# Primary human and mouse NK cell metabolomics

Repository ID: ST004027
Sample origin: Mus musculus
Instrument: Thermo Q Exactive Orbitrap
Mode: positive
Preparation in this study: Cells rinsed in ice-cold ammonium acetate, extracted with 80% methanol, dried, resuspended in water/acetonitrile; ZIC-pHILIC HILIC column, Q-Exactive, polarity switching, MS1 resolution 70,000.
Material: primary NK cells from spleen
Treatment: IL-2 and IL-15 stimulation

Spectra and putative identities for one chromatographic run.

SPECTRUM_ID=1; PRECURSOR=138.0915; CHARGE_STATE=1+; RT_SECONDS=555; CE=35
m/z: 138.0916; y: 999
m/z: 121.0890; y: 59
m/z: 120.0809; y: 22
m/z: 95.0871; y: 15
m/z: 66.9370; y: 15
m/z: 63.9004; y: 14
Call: Likely formula C8H11NO ([M+H]+, ion C8H12NO+). Estimated probability 0.89.
Assigned peaks: 95.0871 C7H11+ (HNCO lost); 120.0809 C8H10N+ (H2O lost); 138.0916 precursor

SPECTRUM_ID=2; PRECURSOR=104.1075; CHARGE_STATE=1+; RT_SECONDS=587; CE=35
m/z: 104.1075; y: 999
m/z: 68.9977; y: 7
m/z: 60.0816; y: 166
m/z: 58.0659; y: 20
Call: Composition C5H14NO+; not identified further. Class: Organonitrogen compounds. Estimated probability 1.00.
Assigned peaks: 58.0659 C3H8N+ (C2H6O lost); 60.0816 C3H10N+ (C2H4O lost); 104.1075 precursor

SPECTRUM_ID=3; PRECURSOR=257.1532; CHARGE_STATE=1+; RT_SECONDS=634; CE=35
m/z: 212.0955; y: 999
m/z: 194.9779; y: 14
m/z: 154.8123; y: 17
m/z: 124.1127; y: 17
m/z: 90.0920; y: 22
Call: No annotation.

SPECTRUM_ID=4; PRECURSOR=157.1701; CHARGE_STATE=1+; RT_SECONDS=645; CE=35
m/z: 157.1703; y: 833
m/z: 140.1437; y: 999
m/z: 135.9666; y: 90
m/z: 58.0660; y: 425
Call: Composition C9H21N2+; not identified further. Estimated probability 0.98.
Chance of each structure for C9H20N2 [M+H]+: N'-cyclohexylpropane-1,3-diamine, NCCCNC1CCCCC1 10%; other 90%
Assigned peaks: 58.0660 C3H8N+ (C6H13N lost); 140.1437 C9H18N+ (NH3 lost); 157.1703 precursor

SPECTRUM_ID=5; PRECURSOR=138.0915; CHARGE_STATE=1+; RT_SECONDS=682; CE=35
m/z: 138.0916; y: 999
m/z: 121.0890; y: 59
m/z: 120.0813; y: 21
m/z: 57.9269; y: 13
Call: Composition C8H12NO+; not identified further. Estimated probability 0.97.
Chance of each structure for C8H11NO [M+H]+: N-methyl-N-(2-methylphenyl)hydroxylamine, Cc1ccccc1N(C)O 7%; 6-methyl-7-nitrosohepta-1,2,3-triene, C=C=C=CCC(C)CN=O 7%; N-(2,6-dimethylphenyl)hydroxylamine, Cc1cccc(C)c1NO 6%; C=C1CC[N+]2([O-])CCC=C12 (in silico) 3%; other 77%
Assigned peaks: 120.0813 C8H10N+ (H2O lost); 138.0916 precursor

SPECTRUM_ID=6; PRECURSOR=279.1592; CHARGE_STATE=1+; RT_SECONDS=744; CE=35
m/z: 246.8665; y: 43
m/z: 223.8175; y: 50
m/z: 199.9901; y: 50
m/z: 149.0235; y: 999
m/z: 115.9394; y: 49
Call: Composition C16H23O4+; not identified further. Class: Benzene and substituted derivatives. Estimated probability 0.92.
Chance of each structure for C16H22O4 [M+H]+: Dibutyl phthalate, CCCCOC(=O)c1ccccc1C(=O)OCCCC 30%; Diisobutyl phthalate, CC(C)COC(=O)c1ccccc1C(=O)OCC(C)C 7%; Octyl hydrogen phthalate, CCCCCCCCOC(=O)c1ccccc1C(=O)O 5%; MEHP, CCCCC(CC)COC(=O)c1ccccc1C(=O)O 4%; other 54%
Assigned peaks: 149.0235 C8H5O3+

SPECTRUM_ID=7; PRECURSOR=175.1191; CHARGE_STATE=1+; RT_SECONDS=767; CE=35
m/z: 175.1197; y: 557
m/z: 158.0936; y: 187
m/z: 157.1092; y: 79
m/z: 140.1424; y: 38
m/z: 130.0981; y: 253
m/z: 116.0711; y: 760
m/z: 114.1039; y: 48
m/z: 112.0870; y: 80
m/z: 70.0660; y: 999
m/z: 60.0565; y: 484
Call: Neutral formula C6H14N4O2 ([M+H]+); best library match Arginine, SMILES N=C(N)NCCCC(N)C(=O)O. Regioisomers cannot be ruled out by MS2. (Organic acids and derivatives > Carboxylic acids and derivatives).
Assigned peaks: 70.0660 C4H8N+; 112.0870 C5H10N3+ (CH5NO2 lost); 114.1039 C5H12N3+ (CH3NO2 lost); 116.0711 C5H10NO2+ from *CCCC(N)C(=O)O; 130.0981 C5H12N3O+ (CH3NO lost); 157.1092 C6H13N4O+ (H2O lost); 158.0936 C6H12N3O2+ (NH3 lost); 175.1197 precursor

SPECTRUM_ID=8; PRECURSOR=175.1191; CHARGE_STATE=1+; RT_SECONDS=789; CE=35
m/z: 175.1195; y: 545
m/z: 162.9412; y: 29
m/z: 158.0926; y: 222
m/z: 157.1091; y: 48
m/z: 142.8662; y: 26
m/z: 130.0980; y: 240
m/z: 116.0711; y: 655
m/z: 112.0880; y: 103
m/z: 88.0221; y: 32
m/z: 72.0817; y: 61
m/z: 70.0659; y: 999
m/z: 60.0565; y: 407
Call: [M+H]+ of Arginine (C6H14N4O2); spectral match. N=C(N)NCCCC(N)C(=O)O. Compound class: Carboxylic acids and derivatives.
Assigned peaks: 70.0659 C4H8N+; 72.0817 C4H10N+; 112.0880 C5H10N3+ (CH5NO2 lost); 116.0711 C5H10NO2+ from *CCCC(N)C(=O)O; 130.0980 C5H12N3O+ (CH3NO lost); 157.1091 C6H13N4O+ (H2O lost); 158.0926 C6H12N3O2+ (NH3 lost); 175.1195 precursor

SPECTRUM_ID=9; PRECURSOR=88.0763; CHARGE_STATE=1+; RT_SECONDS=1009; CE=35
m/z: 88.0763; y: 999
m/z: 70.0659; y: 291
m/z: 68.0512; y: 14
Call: Likely formula C4H9NO ([M+H]+, ion C4H10NO+). Estimated probability 0.97.
Chance of each structure: 2-(1-Aziridinyl)ethanol, OCCN1CC1 as [M+H]+ 9%; Morpholine, C1COCCN1 as [M+H]+ 6%; Diethanolamine, OCCNCCO as [M+H-H2O]+ 5%; pyrrolidin-3-ol, OC1CCNC1 as [M+H]+ 4%; other 76%
Assigned peaks: 70.0659 C4H8N+ (H2O lost); 88.0763 precursor

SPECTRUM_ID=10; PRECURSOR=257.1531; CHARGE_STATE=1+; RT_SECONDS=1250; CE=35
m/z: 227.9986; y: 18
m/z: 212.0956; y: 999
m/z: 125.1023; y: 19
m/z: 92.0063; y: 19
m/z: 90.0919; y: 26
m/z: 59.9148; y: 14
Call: Not annotated.

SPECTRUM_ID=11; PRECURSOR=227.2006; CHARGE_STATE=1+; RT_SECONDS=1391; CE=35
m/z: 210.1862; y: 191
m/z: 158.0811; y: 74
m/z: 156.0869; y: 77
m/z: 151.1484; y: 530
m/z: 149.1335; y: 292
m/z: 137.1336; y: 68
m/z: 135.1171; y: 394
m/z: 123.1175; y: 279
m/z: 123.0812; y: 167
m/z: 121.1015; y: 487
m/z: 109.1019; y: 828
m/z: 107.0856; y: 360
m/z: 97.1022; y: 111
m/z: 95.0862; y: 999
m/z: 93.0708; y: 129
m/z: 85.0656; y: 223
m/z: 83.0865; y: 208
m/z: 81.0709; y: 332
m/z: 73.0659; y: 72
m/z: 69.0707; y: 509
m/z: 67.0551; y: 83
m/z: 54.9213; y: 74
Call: Likely formula C14H26O2 ([M+H]+, ion C14H27O2+). Estimated probability 0.93.
Assigned peaks: 67.0551 C5H7+; 69.0707 C5H9+; 73.0659 C4H9O+; 81.0709 C6H9+; 83.0865 C6H11+; 85.0656 C5H9O+; 93.0708 C7H9+; 95.0862 C7H11+; 97.1022 C7H13+; 107.0856 C8H11+; 109.1019 C8H13+; 121.1015 C9H13+; 123.0812 C8H11O+; 123.1175 C9H15+; 137.1336 C10H17+ (C4H10O2 lost); 149.1335 C11H17+ (C3H10O2 lost); 151.1484 C11H19+ (C3H8O2 lost)

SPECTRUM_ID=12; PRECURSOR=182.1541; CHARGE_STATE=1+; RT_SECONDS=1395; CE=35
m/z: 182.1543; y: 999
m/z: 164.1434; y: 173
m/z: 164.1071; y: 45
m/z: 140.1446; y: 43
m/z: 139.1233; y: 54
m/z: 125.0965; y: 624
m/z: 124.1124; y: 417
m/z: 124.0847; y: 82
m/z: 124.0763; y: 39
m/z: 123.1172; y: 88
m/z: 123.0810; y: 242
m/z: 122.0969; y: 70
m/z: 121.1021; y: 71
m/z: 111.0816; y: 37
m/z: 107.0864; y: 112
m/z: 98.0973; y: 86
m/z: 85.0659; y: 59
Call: Likely formula C11H19NO ([M+H]+, ion C11H20NO+). Estimated probability 0.85.
Assigned peaks: 85.0659 C5H9O+ (C6H11N lost); 98.0973 C6H12N+ (C5H8O lost); 107.0864 C8H11+ (C3H9NO lost); 111.0816 C7H11O+ (C4H9N lost); 121.1021 C9H13+ (C2H7NO lost); 122.0969 C8H12N+ (C3H8O lost); 123.0810 C8H11O+ (C3H9N lost); 123.1172 C9H15+ (C2H5NO lost); 124.0763 C7H10NO+ (C4H10 lost); 124.1124 C8H14N+ (C3H6O lost); 125.0965 C8H13O+ (C3H7N lost); 140.1446 C9H18N+ (C2H2O lost); 164.1434 C11H18N+ (H2O lost); 182.1543 precursor

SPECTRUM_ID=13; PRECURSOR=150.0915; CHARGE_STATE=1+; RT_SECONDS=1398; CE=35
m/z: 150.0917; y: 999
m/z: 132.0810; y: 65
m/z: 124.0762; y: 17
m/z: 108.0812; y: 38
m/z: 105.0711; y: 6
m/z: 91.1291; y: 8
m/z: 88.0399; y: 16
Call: Likely formula C9H11NO ([M+H]+, ion C9H12NO+). Estimated probability 0.82.
Assigned peaks: 105.0711 C8H9+ (CH3NO lost); 108.0812 C7H10N+ (C2H2O lost); 124.0762 C7H10NO+ (C2H2 lost); 132.0810 C9H10N+ (H2O lost); 150.0917 precursor

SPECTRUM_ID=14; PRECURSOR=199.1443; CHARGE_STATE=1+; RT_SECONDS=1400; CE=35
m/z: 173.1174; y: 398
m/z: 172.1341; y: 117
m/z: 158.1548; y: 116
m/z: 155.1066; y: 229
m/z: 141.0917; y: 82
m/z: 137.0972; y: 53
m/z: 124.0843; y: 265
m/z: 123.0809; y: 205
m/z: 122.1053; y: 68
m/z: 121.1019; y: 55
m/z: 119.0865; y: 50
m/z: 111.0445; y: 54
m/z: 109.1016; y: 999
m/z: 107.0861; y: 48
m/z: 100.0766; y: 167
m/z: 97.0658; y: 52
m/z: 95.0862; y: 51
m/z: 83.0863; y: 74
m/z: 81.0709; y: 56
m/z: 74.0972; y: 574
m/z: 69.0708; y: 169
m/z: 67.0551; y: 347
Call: Composition C10H19N2O2+; not identified further. Estimated probability 0.96.
Assigned peaks: 67.0551 C5H7+; 69.0708 C5H9+; 74.0972 C4H12N+; 81.0709 C6H9+; 83.0863 C6H11+; 95.0862 C7H11+; 97.0658 C6H9O+; 100.0766 C5H10NO+ (C5H9NO lost); 107.0861 C8H11+ (C2H8N2O2 lost); 109.1016 C8H13+ (C2H6N2O2 lost); 111.0445 C6H7O2+ (C4H12N2 lost); 119.0865 C9H11+ (CH8N2O2 lost); 121.1019 C9H13+ (CH6N2O2 lost); 123.0809 C8H11O+ (C2H8N2O lost); 137.0972 C9H13O+ (CH6N2O lost); 141.0917 C8H13O2+ (C2H6N2 lost); 155.1066 C9H15O2+ (CH4N2 lost); 172.1341 C9H18NO2+ (HCN lost)

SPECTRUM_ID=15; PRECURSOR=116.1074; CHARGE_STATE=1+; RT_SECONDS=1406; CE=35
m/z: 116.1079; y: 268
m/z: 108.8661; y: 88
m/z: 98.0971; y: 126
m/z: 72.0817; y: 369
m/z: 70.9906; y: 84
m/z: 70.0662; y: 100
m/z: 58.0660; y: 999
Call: Composition C6H14NO+; not identified further. Estimated probability 0.99.
Assigned peaks: 58.0660 C3H8N+ (C3H6O lost); 70.0662 C4H8N+ (C2H6O lost); 72.0817 C4H10N+ (C2H4O lost); 98.0971 C6H12N+ (H2O lost); 116.1079 precursor

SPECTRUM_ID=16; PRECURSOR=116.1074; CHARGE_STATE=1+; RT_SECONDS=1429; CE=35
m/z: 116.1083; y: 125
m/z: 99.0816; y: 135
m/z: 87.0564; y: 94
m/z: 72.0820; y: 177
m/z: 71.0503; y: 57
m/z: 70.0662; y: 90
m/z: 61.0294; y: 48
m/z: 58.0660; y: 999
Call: Composition C6H14NO+; not identified further. Estimated probability 0.99.
Assigned peaks: 58.0660 C3H8N+ (C3H6O lost); 70.0662 C4H8N+ (C2H6O lost); 71.0503 C4H7O+ (C2H7N lost); 72.0820 C4H10N+ (C2H4O lost); 99.0816 C6H11O+ (NH3 lost); 116.1083 precursor

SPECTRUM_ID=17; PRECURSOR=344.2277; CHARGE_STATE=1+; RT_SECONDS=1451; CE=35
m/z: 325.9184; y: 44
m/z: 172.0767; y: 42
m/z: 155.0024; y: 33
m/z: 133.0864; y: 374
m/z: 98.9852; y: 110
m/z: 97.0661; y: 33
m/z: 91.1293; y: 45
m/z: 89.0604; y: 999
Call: heptaethylene glycol, OCCOCCOCCOCCOCCOCCOCCO; C14H30O8, [M+NH4]+. No standard was run. Class: Organooxygen compounds. Estimated probability 0.92.
Chance of each structure for C14H30O8 [M+NH4]+: heptaethylene glycol, OCCOCCOCCOCCOCCOCCOCCO 92%; other 8%
Assigned peaks: 89.0604 C4H9O2+ from *CCOCCO; 133.0864 C6H13O3+ from *CCOCCOCCO

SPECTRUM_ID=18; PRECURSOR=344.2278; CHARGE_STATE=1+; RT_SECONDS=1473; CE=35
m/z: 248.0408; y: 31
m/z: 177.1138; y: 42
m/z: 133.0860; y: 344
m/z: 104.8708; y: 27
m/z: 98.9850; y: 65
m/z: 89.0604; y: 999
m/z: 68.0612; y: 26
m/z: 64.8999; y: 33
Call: heptaethylene glycol, OCCOCCOCCOCCOCCOCCOCCO; C14H30O8, [M+NH4]+. No standard was run. Class: Organooxygen compounds. Estimated probability 0.93.
Chance of each structure for C14H30O8 [M+NH4]+: heptaethylene glycol, OCCOCCOCCOCCOCCOCCOCCO 93%; other 7%
Assigned peaks: 89.0604 C4H9O2+ from *CCOCCO; 133.0860 C6H13O3+ from *CCOCCOCCO; 177.1138 C8H17O4+ from *CCOCCOCCOCCO

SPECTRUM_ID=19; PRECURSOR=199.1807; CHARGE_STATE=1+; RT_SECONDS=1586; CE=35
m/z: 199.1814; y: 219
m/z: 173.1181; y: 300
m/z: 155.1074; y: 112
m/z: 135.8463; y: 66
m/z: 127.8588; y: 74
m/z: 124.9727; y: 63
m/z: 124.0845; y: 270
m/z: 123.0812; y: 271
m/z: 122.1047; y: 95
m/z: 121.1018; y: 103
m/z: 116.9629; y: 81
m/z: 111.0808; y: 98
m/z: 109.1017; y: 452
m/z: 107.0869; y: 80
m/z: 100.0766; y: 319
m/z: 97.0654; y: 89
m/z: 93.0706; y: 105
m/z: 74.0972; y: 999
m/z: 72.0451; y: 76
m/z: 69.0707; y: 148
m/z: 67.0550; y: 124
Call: Composition C11H23N2O+; not identified further. Another ion of the same compound would help confirm this. Estimated probability 0.96.
Assigned peaks: 67.0550 C5H7+; 69.0707 C5H9+; 72.0451 C3H6NO+; 74.0972 C4H12N+; 93.0706 C7H9+; 97.0654 C6H9O+; 100.0766 C5H10NO+ (C6H13N lost); 107.0869 C8H11+ (C3H12N2O lost); 109.1017 C8H13+ (C3H10N2O lost); 111.0808 C7H11O+ (C4H12N2 lost); 121.1018 C9H13+ (C2H10N2O lost); 199.1814 precursor

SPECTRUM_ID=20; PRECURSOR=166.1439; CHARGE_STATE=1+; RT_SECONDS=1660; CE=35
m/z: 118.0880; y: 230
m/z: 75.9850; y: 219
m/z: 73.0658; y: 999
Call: Composition C7H20NO3+; not identified further. Another ion of the same compound would help confirm this. Estimated probability 0.95.
Assigned peaks: 73.0658 C4H9O+ (C3H11NO2 lost)
